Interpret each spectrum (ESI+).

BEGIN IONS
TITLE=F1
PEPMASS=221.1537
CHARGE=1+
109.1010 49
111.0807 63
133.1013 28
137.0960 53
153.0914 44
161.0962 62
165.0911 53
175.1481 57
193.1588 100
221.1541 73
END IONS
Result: Ion formula C14H21O2+; adduct and structure open. RT = 6 s.
Peak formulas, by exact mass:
- 221.1541 C14H21O2+ (precursor)
- 193.1588 C13H21O+ (CO lost)
- 175.1481 C13H19+ (CH2O2 lost)
- 165.0911 C10H13O2+ (C4H8 lost)
- 161.0962 C11H13O+ (C3H8O lost)
- 153.0914 C9H13O2+ (C5H8 lost)
- 137.0960 C9H13O+ (C5H8O lost)
- 133.1013 C10H13+ (C4H8O2 lost)
- 111.0807 C7H11O+ (C7H10O lost)
- 109.1010 C8H13+ (C6H8O2 lost)

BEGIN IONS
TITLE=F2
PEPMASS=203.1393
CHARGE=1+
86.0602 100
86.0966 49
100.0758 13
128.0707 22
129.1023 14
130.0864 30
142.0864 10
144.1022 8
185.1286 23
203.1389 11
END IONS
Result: Ion formula C9H19N2O3+; adduct and structure open. RT = 30 s.
Peak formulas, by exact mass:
- 203.1389 C9H19N2O3+ (precursor)
- 185.1286 C9H17N2O2+ (H2O lost)
- 144.1022 C7H14NO2+ (C2H5NO lost)
- 142.0864 C7H12NO2+ (C2H7NO lost)
- 130.0864 C6H12NO2+ (C3H7NO lost)
- 129.1023 C6H13N2O+ (C3H6O2 lost)
- 128.0707 C6H10NO2+ (C3H9NO lost)
- 100.0758 C5H10NO+ (C4H9NO2 lost)
- 86.0966 C5H12N+ (C4H7NO3 lost)
- 86.0602 C4H8NO+ (C5H11NO2 lost)

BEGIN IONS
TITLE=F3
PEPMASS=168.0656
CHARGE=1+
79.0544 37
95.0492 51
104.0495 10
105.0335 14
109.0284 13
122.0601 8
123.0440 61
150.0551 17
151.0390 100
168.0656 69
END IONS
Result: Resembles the [M+H-H2O]+ spectrum of Norepinephrine (NCC(O)c1ccc(O)c(O)c1, m/z 152.0706); the precursor differs by +O. That gives C8H10NO3+. Most simply an extra oxygen (hydroxylated or oxidized form), position undetermined. The scaffold is a hypothesis. RT = 30 s.
Peak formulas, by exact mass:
- 168.0656 C8H10NO3+ (precursor)
- 151.0390 C8H7O3+ (NH3 lost)
- 150.0551 C8H8NO2+ (H2O lost)
- 123.0440 C7H7O2+ (CH3NO lost)
- 122.0601 C7H8NO+ (CH2O2 lost)
- 109.0284 C6H5O2+ (C2H5NO lost)
- 105.0335 C7H5O+ (CH5NO2 lost)
- 95.0492 C6H7O+ (C2H3NO2 lost)
- 79.0544 C6H7+ (C2H3NO3 lost)

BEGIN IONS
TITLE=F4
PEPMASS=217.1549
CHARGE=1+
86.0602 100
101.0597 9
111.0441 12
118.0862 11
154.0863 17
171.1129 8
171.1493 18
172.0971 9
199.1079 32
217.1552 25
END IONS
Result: C10H21N2O3+; most likely C10H20N2O3 as [M+H]+. No structure assigned. RT = 30 s.
Peak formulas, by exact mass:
- 217.1552 C10H21N2O3+ (precursor)
- 172.0971 C8H14NO3+ (C2H7N lost)
- 171.1493 C9H19N2O+ (CH2O2 lost)
- 171.1129 C8H15N2O2+ (C2H6O lost)
- 154.0863 C8H12NO2+ (C2H9NO lost)
- 118.0862 C5H12NO2+ (C5H9NO lost)
- 111.0441 C6H7O2+ (C4H14N2O lost)
- 101.0597 C5H9O2+ (C5H12N2O lost)
- 86.0602 C4H8NO+ (C6H13NO2 lost)

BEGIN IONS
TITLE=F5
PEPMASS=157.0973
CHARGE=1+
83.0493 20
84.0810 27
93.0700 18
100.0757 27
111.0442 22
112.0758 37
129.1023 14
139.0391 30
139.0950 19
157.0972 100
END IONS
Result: C7H13N2O2+; most likely C7H12N2O2 as [M+H]+. No structure assigned. Likely class: Carboxylic acids and derivatives. RT = 31 s.
Peak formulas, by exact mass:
- 157.0972 C7H13N2O2+ (precursor)
- 129.1023 C6H13N2O+ (CO lost)
- 112.0758 C6H10NO+ (CH3NO lost)
- 111.0442 C6H7O2+ (CH6N2 lost)
- 100.0757 C5H10NO+ (C2H3NO lost)
- 84.0810 C5H10N+ (C2H3NO2 lost)
- 83.0493 C5H7O+ (C2H6N2O lost)

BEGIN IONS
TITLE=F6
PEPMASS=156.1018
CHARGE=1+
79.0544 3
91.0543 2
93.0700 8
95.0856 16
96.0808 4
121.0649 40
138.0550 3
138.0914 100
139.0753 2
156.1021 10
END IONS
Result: Ion formula C8H14NO2+; adduct and structure open. RT = 31 s.
Peak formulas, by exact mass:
- 156.1021 C8H14NO2+ (precursor)
- 138.0914 C8H12NO+ (H2O lost)
- 121.0649 C8H9O+ (H2O + NH3 lost)
- 95.0856 C7H11+ (CH3NO2 lost)
- 93.0700 C7H9+ (CH5NO2 lost)

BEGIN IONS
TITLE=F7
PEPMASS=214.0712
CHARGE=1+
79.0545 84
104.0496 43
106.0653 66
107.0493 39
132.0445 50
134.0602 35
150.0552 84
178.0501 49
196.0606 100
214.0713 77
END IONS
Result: Ion formula C9H12NO5+; adduct and structure open. RT = 32 s.
Peak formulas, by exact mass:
- 214.0713 C9H12NO5+ (precursor)
- 196.0606 C9H10NO4+ (H2O lost)
- 178.0501 C9H8NO3+ (2 H2O lost)
- 150.0552 C8H8NO2+ (CH2O2 + H2O lost)
- 134.0602 C8H8NO+ (CH4O4 lost)
- 132.0445 C8H6NO+ (CH6O4 lost)
- 107.0493 C7H7O+ (C2H5NO4 lost)
- 106.0653 C7H8N+ (C2H4O5 lost)
- 104.0496 C7H6N+ (C2H6O5 lost)
- 79.0545 C6H7+ (C3H5NO5 lost)

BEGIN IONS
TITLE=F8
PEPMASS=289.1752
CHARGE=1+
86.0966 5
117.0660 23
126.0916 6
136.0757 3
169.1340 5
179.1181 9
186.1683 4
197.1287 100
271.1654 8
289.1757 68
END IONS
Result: Formula C13H24N2O5 ([M+H]+), rings plus double bonds: 3. No structure assigned. RT = 34 s.
Peak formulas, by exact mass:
- 289.1757 C13H25N2O5+ (precursor)
- 271.1654 C13H23N2O4+ (H2O lost)
- 197.1287 C10H17N2O2+ (C3H8O3 lost)
- 179.1181 C10H15N2O+ (C3H10O4 lost)
- 169.1340 C9H17N2O+ (C4H8O4 lost)
- 126.0916 C7H12NO+ (C6H13NO4 lost)
- 117.0660 C4H9N2O2+ (C9H16O3 lost)
- 86.0966 C5H12N+

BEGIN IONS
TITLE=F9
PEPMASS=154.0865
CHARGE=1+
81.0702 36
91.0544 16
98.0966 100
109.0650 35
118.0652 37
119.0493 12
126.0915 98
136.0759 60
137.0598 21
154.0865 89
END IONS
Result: Best ion formula, uncertain: C8H12NO2+. RT = 34 s.
Peak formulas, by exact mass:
- 154.0865 C8H12NO2+ (precursor)
- 137.0598 C8H9O2+ (NH3 lost)
- 136.0759 C8H10NO+ (H2O lost)
- 126.0915 C7H12NO+ (CO lost)
- 119.0493 C8H7O+ (H2O + NH3 lost)
- 118.0652 C8H8N+ (2 H2O lost)
- 109.0650 C7H9O+ (CH3NO lost)
- 98.0966 C6H12N+ (C2O2 lost)
- 91.0544 C7H7+ (CH5NO2 lost)
- 81.0702 C6H9+ (C2H3NO2 lost)

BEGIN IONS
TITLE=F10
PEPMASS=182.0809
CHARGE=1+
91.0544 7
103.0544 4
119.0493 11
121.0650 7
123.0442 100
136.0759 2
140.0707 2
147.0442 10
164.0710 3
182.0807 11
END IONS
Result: Ion formula C9H12NO3+; adduct and structure open. RT = 35 s.
Peak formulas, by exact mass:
- 182.0807 C9H12NO3+ (precursor)
- 147.0442 C9H7O2+ (H2O + NH3 lost)
- 123.0442 C7H7O2+ (C2H5NO lost)
- 121.0650 C8H9O+ (CH3NO2 lost)
- 119.0493 C8H7O+ (CH5NO2 lost)
- 91.0544 C7H7+ (C2H5NO3 lost)

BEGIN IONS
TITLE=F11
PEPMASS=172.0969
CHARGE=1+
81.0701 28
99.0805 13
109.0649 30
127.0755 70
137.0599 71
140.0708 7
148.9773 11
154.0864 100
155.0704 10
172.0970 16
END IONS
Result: Ion formula C8H14NO3+; adduct and structure open. RT = 35 s.
Peak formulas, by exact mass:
- 172.0970 C8H14NO3+ (precursor)
- 155.0704 C8H11O3+ (NH3 lost)
- 154.0864 C8H12NO2+ (H2O lost)
- 137.0599 C8H9O2+ (H2O + NH3 lost)
- 127.0755 C7H11O2+ (CH3NO lost)
- 109.0649 C7H9O+ (CH5NO2 lost)
- 99.0805 C6H11O+ (C2H3NO2 lost)
- 81.0701 C6H9+ (C2H5NO3 lost)

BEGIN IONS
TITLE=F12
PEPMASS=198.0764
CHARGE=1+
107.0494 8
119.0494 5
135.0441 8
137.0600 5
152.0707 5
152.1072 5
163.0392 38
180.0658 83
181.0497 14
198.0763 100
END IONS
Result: Ion formula C9H12NO4+; adduct and structure open. RT = 36 s.
Peak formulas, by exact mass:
- 198.0763 C9H12NO4+ (precursor)
- 181.0497 C9H9O4+ (NH3 lost)
- 180.0658 C9H10NO3+ (H2O lost)
- 163.0392 C9H7O3+ (H2O + NH3 lost)
- 152.0707 C8H10NO2+ (CH2O2 lost)
- 137.0600 C8H9O2+ (CH3NO2 lost)
- 135.0441 C8H7O2+ (CH5NO2 lost)
- 119.0494 C8H7O+ (CH5NO3 lost)
- 107.0494 C7H7O+ (C2H5NO3 lost)

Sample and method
Species: Amycolatopsis
Mass spectrometer: Q-Exactive
Preparation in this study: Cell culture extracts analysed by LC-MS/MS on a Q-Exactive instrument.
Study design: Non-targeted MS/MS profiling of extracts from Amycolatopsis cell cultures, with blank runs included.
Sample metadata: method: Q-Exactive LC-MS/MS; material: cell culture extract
Title: Amycolatopsis Extracts
Tags: Amycolatopsis, LC-MS/MS, extracts
